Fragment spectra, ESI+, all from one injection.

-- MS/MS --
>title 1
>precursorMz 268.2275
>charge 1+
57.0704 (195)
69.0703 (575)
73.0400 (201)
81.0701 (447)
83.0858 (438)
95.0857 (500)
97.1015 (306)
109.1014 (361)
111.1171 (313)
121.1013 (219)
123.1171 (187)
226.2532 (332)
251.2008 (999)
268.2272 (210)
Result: Composition C16H30NO2+; not identified further. tR 4.6 min.
Peak assignments: 268.2272: C16H30NO2+ precursor | 251.2008: C16H27O2+ (NH3 lost) | 123.1171: C9H15+ | 121.1013: C9H13+ | 111.1171: C8H15+ | 109.1014: C8H13+ | 97.1015: C7H13+ | 95.0857: C7H11+ | 83.0858: C6H11+ | 81.0701: C6H9+ | 69.0703: C5H9+ | 57.0704: C4H9+

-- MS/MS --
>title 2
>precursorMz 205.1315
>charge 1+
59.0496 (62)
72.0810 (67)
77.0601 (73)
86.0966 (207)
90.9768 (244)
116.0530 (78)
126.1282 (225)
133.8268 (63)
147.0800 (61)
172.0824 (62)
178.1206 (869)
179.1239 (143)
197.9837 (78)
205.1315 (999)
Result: Ion C10H18N2NaO+, likely [M+Na]+ of C10H18N2O; structure open. Another ion of the same compound would help confirm this. tR 3.2 min.
Peak assignments: 205.1315: C10H18N2NaO+ precursor | 178.1206: C9H17NNaO+ (HCN lost) | 126.1282: C8H16N+ (C2H2NNaO lost) | 86.0966: C5H12N+ | 72.0810: C4H10N+ | 59.0496: C3H7O+

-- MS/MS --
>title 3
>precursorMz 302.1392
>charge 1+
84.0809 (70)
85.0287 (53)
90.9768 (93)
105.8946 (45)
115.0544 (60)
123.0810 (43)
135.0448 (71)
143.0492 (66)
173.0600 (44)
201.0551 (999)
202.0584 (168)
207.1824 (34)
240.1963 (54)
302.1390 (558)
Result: Composition C17H20NO4+; not identified further. Class: Benzodioxoles. tR 3.6 min.
Peak assignments: 302.1390: C17H20NO4+ precursor | 201.0551: C12H9O3+ | 173.0600: C11H9O2+ | 143.0492: C10H7O+ | 135.0448: C8H7O2+ | 123.0810: C8H11O+ | 115.0544: C9H7+ | 85.0287: C4H5O2+ | 84.0809: C5H10N+

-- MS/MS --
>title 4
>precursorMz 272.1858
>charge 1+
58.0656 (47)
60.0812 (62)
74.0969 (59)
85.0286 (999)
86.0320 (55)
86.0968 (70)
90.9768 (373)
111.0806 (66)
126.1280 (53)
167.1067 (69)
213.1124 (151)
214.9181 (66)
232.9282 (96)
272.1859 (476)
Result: Fragments are those of a acylcarnitine. Mass fits CAR 7:1, C14H25NO4, as [M+H]+. The chain is known only by its carbons and double bonds. tR 2.8 min.
Peak assignments: 272.1859: C14H26NO4+ precursor | 213.1124: C11H17O4+ (C3H9N lost) | 167.1067: C10H15O2+ | 126.1280: C8H16N+ | 111.0806: C7H11O+ | 86.0968: C5H12N+ | 85.0286: C4H5O2+ | 74.0969: C4H12N+ | 60.0812: C3H10N+ | 58.0656: C3H8N+

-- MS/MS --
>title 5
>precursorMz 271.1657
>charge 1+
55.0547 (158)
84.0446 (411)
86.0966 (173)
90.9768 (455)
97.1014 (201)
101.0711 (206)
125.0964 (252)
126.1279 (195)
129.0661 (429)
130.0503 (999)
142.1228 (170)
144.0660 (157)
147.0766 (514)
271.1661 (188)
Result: Composition C13H23N2O4+; not identified further. Class: Carboxylic acids and derivatives. tR 3.0 min.
Peak assignments: 271.1661: C13H23N2O4+ precursor | 147.0766: C5H11N2O3+ | 144.0660: C6H10NO3+ | 142.1228: C8H16NO+ | 130.0503: C5H8NO3+ | 129.0661: C5H9N2O2+ | 126.1279: C8H16N+ | 125.0964: C8H13O+ | 101.0711: C4H9N2O+ | 97.1014: C7H13+ | 86.0966: C5H12N+ | 84.0446: C4H6NO+ | 55.0547: C4H7+

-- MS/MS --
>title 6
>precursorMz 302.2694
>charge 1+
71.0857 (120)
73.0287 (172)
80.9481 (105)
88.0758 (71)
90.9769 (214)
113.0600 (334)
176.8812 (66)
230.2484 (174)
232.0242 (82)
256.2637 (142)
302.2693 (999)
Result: Composition C17H36NO3+; not identified further. tR 4.4 min.
Peak assignments: 302.2693: C17H36NO3+ precursor | 256.2637: C16H34NO+ (CH2O2 lost) | 230.2484: C14H32NO+ (C3H4O2 lost) | 113.0600: C6H9O2+ | 88.0758: C4H10NO+ | 73.0287: C3H5O2+ | 71.0857: C5H11+

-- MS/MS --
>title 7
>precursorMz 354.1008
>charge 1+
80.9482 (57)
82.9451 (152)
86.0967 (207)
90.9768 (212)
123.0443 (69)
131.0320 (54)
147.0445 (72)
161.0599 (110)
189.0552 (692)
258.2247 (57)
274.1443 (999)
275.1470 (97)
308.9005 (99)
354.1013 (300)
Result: Ion C16H20NO6S+, likely [M+H]+ of C16H19NO6S; structure open. tR 3.5 min.
Ranked candidates for C16H19NO6S [M+H]+: O=C(C=CC=Cc1ccc(O)c(OS(=O)(=O)O)c1)N1CCCCC1 (in silico), p=11% | O=C(C=CC=Cc1ccc(OS(=O)(=O)O)c(O)c1)N1CCCCC1 (in silico), p=9% | other, p=80%
Peak assignments: 354.1013: C16H20NO6S+ precursor | 274.1443: C16H20NO3+ (SO3 lost) | 189.0552: C11H9O3+ | 161.0599: C10H9O2+ | 147.0445: C9H7O2+ | 123.0443: C7H7O2+ | 86.0967: C5H12N+

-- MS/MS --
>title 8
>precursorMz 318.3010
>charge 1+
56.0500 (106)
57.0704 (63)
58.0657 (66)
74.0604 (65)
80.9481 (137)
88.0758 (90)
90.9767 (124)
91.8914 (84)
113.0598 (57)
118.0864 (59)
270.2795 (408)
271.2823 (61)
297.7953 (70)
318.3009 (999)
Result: Composition C18H40NO3+; not identified further. tR 4.8 min.
Peak assignments: 318.3009: C18H40NO3+ precursor | 270.2795: C17H36NO+ (CH4O2 lost) | 118.0864: C5H12NO2+ | 113.0598: C6H9O2+ | 88.0758: C4H10NO+ | 74.0604: C3H8NO+ | 58.0657: C3H8N+ | 57.0704: C4H9+ | 56.0500: C3H6N+

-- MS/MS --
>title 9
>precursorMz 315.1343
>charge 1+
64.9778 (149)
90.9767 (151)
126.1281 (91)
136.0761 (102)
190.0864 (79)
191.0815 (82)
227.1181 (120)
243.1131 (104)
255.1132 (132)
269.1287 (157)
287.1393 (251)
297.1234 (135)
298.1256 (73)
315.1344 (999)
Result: Composition C17H19N2O4+; not identified further. tR 3.9 min.
Peak assignments: 315.1344: C17H19N2O4+ precursor | 297.1234: C17H17N2O3+ (H2O lost) | 287.1393: C16H19N2O3+ (CO lost) | 269.1287: C16H17N2O2+ (CH2O2 lost) | 255.1132: C15H15N2O2+ (C2H4O2 lost) | 243.1131: C14H15N2O2+ (C3H4O2 lost) | 227.1181: C14H15N2O+ (C3H4O3 lost) | 191.0815: C10H11N2O2+ | 190.0864: C11H12NO2+ | 136.0761: C8H10NO+

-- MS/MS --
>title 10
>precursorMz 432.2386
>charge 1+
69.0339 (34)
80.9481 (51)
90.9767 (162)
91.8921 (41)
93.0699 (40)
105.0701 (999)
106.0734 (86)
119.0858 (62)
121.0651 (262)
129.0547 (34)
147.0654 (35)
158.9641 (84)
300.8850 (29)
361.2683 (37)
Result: Ion C24H34NO6+, likely [M+NH4]+ of C24H30O6; structure open. tR 4.5 min.
Peak assignments: 121.0651: C8H9O+ | 119.0858: C9H11+ | 105.0701: C8H9+

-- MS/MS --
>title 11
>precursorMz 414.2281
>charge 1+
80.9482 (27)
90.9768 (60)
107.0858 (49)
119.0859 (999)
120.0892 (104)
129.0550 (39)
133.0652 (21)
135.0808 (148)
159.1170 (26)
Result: Composition C24H32NO5+; not identified further. tR 5.6 min.
Peak assignments: 135.0808: C9H11O+ | 119.0859: C9H11+ | 107.0858: C8H11+

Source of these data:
Species: Homo sapiens
Mass spectrometer: Q Exactive
Sample: material: serum
Data set: U19 T1000 Serum Untargeted Metabolomics
